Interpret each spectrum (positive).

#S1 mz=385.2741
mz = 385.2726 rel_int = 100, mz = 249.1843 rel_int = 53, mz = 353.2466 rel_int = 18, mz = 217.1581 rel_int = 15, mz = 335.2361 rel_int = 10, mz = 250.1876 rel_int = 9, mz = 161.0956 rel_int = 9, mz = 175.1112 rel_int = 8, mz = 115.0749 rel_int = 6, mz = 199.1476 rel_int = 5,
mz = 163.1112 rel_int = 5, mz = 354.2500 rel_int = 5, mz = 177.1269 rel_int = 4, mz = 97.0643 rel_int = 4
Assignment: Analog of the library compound (CC(CCC(=O)O)C1CCC2C3=CC=C4CC(=O)CCC4(C)C3CCC21C); mass difference +14.0157, +CH2. Likely C25H36O3, observed as [M+H]+. Reads as one more CH2 (methylated form or homolog). The formula is firmer than the structure. Eluted at 10.4 min.
Peaks:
  97.0643 C6H9O+
  161.0956 C11H13O+
  163.1112 C11H15O+
  175.1112 C12H15O+
  177.1269 C12H17O+
  199.1476 C15H19+
  217.1581 C15H21O+
  249.1843 C16H25O2+
  335.2361 C24H31O+ loss of CH6O2
  353.2466 C24H33O2+ loss of CH4O
  385.2726 C25H37O3+ precursor

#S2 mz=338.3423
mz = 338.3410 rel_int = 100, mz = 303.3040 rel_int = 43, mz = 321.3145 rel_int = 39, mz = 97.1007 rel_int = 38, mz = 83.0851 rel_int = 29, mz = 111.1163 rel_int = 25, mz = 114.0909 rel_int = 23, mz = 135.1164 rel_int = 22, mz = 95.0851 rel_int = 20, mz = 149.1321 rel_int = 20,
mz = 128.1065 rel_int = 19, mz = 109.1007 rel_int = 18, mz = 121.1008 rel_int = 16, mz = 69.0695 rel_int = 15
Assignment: [M+H]+ of FA 22:1 amide, C22H43NO; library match, given at the level the spectrum supports. Compound class: fatty acid amide. Eluted at 11.5 min.
Peaks:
  83.0851 C6H11+
  95.0851 C7H11+
  97.1007 C7H13+
  109.1007 C8H13+
  111.1163 C8H15+
  114.0909 C6H12NO+
  121.1008 C9H13+
  128.1065 C7H14NO+
  135.1164 C10H15+
  149.1321 C11H17+
  303.3040 C22H39+ loss of H2O + NH3
  321.3145 C22H41O+ loss of NH3
  338.3410 C22H44NO+ precursor

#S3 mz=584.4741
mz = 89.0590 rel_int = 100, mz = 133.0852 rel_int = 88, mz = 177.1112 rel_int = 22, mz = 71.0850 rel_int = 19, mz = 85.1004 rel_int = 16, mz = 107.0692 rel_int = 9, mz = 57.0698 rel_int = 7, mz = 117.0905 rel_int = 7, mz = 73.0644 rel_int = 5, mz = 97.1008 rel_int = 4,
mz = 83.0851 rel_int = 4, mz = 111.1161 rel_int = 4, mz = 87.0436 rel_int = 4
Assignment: Likely formula C30H62O9 ([M+NH4]+, ion C30H66NO9+). Class: Organooxygen compounds. Eluted at 10.7 min.
Peaks:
  57.0698 C4H9+
  71.0850 C5H11+
  73.0644 C4H9O+
  83.0851 C6H11+
  85.1004 C6H13+
  87.0436 C4H7O2+
  89.0590 C4H9O2+
  97.1008 C7H13+
  107.0692 C4H11O3+
  111.1161 C8H15+
  117.0905 C6H13O2+
  133.0852 C6H13O3+
  177.1112 C8H17O4+
Chance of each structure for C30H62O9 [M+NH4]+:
  CCCCCCCCCCCCCCOCCOCCOCCOCCOCCOCCOCCOCCO (0.54)
  something else (0.46)

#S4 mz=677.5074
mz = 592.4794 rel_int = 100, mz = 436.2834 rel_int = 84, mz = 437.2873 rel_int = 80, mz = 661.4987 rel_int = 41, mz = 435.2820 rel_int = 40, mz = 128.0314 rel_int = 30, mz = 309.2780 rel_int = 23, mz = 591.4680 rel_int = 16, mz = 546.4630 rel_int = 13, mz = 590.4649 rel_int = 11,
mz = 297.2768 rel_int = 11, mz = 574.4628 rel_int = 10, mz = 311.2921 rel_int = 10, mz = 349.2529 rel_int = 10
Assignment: Likely formula C37H70N2O7 ([M+Na]+, ion C37H70N2NaO7+). Class: Carboxylic acids and derivatives. Eluted at 12.8 min.
Peaks:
  128.0314 C3H7NNaO3+
  297.2768 C19H37O2+
  309.2780 C20H37O2+
  311.2921 C20H39O2+
  435.2820 C22H40N2NaO5+
  574.4628 C32H64NO7+
  590.4649 C35H62N2O5+•
  591.4680 C33H64N2NaO5+ loss of C4H6O2
  592.4794 C35H64N2O5+•
Chance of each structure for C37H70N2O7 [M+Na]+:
  CC(C)CCCCCCCCCCCC(=O)OC(CCCCCCCCCCCC(C)C)CC(=O)NCC(=O)NC(CO)C(=O)O (0.49)
  NAGlySer 15:0/17:0, CCCCCCCCCCCCCCC(=O)OC(CCCCCCCC)CCCCCCCC(=O)NCC(=O)NC(CO)C(=O)O (0.08)
  CCCC(C)CCCCCCCCCC(CC(=O)NCC(=O)NC(CO)C(=O)O)OC(=O)CCCCCCCCCCCC(C)C (0.04)
  something else (0.39)

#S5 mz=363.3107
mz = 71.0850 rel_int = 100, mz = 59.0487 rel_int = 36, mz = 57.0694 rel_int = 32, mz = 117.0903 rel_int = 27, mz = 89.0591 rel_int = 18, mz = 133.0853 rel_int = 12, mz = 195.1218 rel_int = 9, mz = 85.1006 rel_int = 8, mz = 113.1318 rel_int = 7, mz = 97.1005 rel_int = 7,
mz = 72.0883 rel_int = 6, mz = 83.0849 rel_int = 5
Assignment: Likely formula C20H42O5 ([M+H]+, ion C20H43O5+). Class: Organooxygen compounds. Eluted at 10.1 min.
Peaks:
  57.0694 C4H9+
  59.0487 C3H7O+
  71.0850 C5H11+
  83.0849 C6H11+
  85.1006 C6H13+
  97.1005 C7H13+
  113.1318 C8H17+
  117.0903 C6H13O2+
  195.1218 C8H19O5+
Chance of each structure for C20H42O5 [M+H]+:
  CCCCC(CC)COCC(C)OCC(C)OCC(C)OCC(C)O (0.17)
  CCCCCCCCOCC(C)OCC(C)OCC(C)OCC(C)O (0.14)
  3,6,9,12-Tetraoxatetracosan-1-ol, CCCCCCCCCCCCOCCOCCOCCOCCO (0.07)
  2-[2-[2-(2-octoxypropoxy)propoxy]propoxy]propan-1-ol, CCCCCCCCOC(C)COC(C)COC(C)COC(C)CO (0.04)
  CCCCC(CC)COC(C)COC(C)COC(C)COC(C)CO (0.03)
  something else (0.55)

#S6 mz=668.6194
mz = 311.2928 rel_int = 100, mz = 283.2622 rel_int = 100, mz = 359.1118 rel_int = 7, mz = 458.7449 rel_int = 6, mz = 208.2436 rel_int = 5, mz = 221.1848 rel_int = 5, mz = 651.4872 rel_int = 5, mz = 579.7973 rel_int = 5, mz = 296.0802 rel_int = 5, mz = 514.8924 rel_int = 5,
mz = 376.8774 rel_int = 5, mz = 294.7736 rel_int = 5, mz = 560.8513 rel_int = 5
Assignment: Ion formula C41H82NO5+; adduct and structure open. Eluted at 12.7 min.
Peaks:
  283.2622 C18H35O2+
  311.2928 C20H39O2+

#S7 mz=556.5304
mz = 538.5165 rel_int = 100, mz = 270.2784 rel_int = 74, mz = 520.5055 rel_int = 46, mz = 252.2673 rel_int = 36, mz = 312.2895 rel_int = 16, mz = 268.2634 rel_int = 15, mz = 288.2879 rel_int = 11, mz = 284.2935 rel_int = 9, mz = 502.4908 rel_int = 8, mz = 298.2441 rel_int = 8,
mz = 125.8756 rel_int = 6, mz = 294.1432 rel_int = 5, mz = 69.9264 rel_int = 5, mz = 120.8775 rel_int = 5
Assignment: Likely formula C34H69NO4 ([M+H]+, ion C34H70NO4+). Class: Sphingolipids. Eluted at 13.1 min.
Peaks:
  252.2673 C17H34N+
  268.2634 C17H34NO+
  270.2784 C17H36NO+
  284.2935 C18H38NO+
  288.2879 C17H38NO2+
  312.2895 C19H38NO2+
  520.5055 C34H66NO2+ loss of 2 H2O
  538.5165 C34H68NO3+ loss of H2O

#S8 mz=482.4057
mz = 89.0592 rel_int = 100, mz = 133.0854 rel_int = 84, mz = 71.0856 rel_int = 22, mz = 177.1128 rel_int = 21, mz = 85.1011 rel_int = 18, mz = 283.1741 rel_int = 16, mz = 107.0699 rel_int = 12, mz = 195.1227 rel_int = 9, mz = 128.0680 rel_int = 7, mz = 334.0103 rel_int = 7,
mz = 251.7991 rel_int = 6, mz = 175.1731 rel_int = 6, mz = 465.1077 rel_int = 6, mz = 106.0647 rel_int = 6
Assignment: Likely formula C25H52O7 ([M+NH4]+, ion C25H56NO7+). Class: Organooxygen compounds. Eluted at 11.4 min.
Peaks:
  71.0856 C5H11+
  85.1011 C6H13+
  107.0699 C4H11O3+
  195.1227 C8H19O5+
  283.1741 C12H27O7+
Chance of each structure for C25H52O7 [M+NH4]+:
  CCCCCCCCCCCCCOCCOCCOCCOCCOCCOCCO (0.30)
  CC(C)CCCCCCCCCCOCCOCCOCCOCCOCCOCCO (0.11)
  something else (0.59)

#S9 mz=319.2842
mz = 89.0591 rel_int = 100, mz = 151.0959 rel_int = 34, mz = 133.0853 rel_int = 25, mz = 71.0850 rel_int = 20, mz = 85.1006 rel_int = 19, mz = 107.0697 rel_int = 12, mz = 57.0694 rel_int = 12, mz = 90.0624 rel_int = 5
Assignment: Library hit: Triethylene Glycol Monododecyl Ether; C18H38O4; [M+H]+; CCCCCCCCCCCCOCCOCCOCCO. Chain, branch and double-bond positions are not determined. Eluted at 10.2 min.
Peaks:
  57.0694 C4H9+
  71.0850 C5H11+
  85.1006 C6H13+
  107.0697 C4H11O3+
  151.0959 C6H15O4+

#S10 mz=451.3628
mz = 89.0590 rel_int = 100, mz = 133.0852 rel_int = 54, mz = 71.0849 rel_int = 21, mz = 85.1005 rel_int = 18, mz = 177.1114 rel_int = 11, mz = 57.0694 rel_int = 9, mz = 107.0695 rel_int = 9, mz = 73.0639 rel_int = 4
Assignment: Ion formula C24H51O7+; adduct and structure open. Class: Organooxygen compounds. Eluted at 10.1 min.
Peaks:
  57.0694 C4H9+
  71.0849 C5H11+
  73.0639 C4H9O+
  85.1005 C6H13+
  107.0695 C4H11O3+

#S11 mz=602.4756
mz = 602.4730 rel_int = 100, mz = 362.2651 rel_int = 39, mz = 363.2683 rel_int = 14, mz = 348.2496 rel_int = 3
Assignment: Likely formula C35H65NO5 ([M+Na]+, ion C35H65NNaO5+). Class: Carboxylic acids and derivatives. Eluted at 13.5 min.
Peaks:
  348.2496 C19H35NNaO3+
  362.2651 C20H37NNaO3+
  602.4730 C35H65NNaO5+ precursor
Chance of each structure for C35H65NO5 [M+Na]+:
  COC(=O)CNC(=O)CC(CCCCCCCCCCCC(C)C)OC(=O)CCC=CCCCCCCCC(C)C (0.13)
  2-[9-[(Z)-pentadec-9-enoyl]oxyoctadecanoylamino]acetic acid, CCCCCC=CCCCCCCCC(=O)OC(CCCCCCCCC)CCCCCCCC(=O)NCC(=O)O (0.12)
  CC(C)CCCCCCCC=CCCC(=O)OC(CCCCCCCCCCCCC(C)C)CC(=O)NCC(=O)O (in silico) (0.07)
  something else (0.68)

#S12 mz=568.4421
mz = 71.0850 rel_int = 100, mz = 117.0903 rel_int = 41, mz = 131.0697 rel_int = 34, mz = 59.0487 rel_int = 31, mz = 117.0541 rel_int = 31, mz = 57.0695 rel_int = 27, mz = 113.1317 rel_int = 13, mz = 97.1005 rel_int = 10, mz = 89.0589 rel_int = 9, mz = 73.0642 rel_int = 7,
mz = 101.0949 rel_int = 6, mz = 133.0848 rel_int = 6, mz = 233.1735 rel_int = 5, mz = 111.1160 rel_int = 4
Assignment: Likely formula C29H58O9 ([M+NH4]+, ion C29H62NO9+). Class: Organooxygen compounds. Eluted at 10.8 min.
Peaks:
  57.0695 C4H9+
  59.0487 C3H7O+
  71.0850 C5H11+
  73.0642 C4H9O+
  89.0589 C4H9O2+
  97.1005 C7H13+
  101.0949 C6H13O+
  111.1160 C8H15+
  113.1317 C8H17+
  117.0541 C5H9O3+
  117.0903 C6H13O2+
  131.0697 C6H11O3+
  133.0848 C6H13O3+
  233.1735 C12H25O4+

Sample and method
Source given for the study: environmental samples
Mass spectrometer: LTQ Orbitrap Elite
Study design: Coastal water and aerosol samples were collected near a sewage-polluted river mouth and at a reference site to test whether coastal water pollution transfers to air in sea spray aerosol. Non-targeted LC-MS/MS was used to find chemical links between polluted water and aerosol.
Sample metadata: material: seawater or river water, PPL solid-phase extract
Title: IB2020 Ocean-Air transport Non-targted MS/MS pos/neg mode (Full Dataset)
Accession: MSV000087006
